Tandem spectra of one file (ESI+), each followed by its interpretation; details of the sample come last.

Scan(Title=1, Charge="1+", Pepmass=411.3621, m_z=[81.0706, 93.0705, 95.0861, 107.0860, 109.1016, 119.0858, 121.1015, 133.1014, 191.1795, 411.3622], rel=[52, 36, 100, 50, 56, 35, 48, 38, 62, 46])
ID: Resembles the [M+H-H2O]+ spectrum of Ursolic acid (CC1CCC2(C(=O)O)CCC3(C)C(=CCC4C5(C)CCC(O)C(C)(C)C5CCC43C)C2C1C, m/z 439.3571); the precursor differs by -CO. (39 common, 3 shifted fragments) That gives C29H47O+. Collision energy 27.5.
Assigned peaks: 81.0706 = C6H9+; 93.0705 = C7H9+; 95.0861 = C7H11+; 107.0860 = C8H11+; 109.1016 = C8H13+; 119.0858 = C9H11+; 121.1015 = C9H13+; 133.1014 = C10H13+; 191.1795 = C14H23+; 411.3622 = C29H47O+ precursor

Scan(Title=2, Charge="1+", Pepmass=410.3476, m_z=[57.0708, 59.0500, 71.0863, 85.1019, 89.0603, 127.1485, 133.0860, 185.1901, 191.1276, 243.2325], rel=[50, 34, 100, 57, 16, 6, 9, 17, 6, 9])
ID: Ion C21H48NO6+, likely [M+NH4]+ of C21H44O6; structure open. Class: Organooxygen compounds. Collision energy 27.5.
Candidates for C21H44O6 [M+NH4]+, with the chance of each: CCCCCCCCOCC(C)OCC(C)OCC(C)OCCOCCO (in silico), p=0.11; other, p=0.89
Assigned peaks: 57.0708 = C4H9+; 59.0500 = C3H7O+; 71.0863 = C5H11+; 85.1019 = C6H13+; 127.1485 = C9H19+; 185.1901 = C12H25O+; 191.1276 = C9H19O4+

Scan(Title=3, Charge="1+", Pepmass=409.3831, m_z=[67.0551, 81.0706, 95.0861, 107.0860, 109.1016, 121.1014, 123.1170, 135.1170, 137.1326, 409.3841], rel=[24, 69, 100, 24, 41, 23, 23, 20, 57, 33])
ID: Composition C30H49+; not identified further. Collision energy 27.5.
Assigned peaks: 67.0551 = C5H7+; 81.0706 = C6H9+; 95.0861 = C7H11+; 107.0860 = C8H11+; 109.1016 = C8H13+; 121.1014 = C9H13+; 123.1170 = C9H15+; 135.1170 = C10H15+; 137.1326 = C10H17+; 409.3841 = C30H49+ precursor

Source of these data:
Species named by the depositors: Tamarindus indica
Mass spectrometer: Q Exactive
Project: Reference metabolome of Tamarindus indica, several tissues, redundant spectra removed
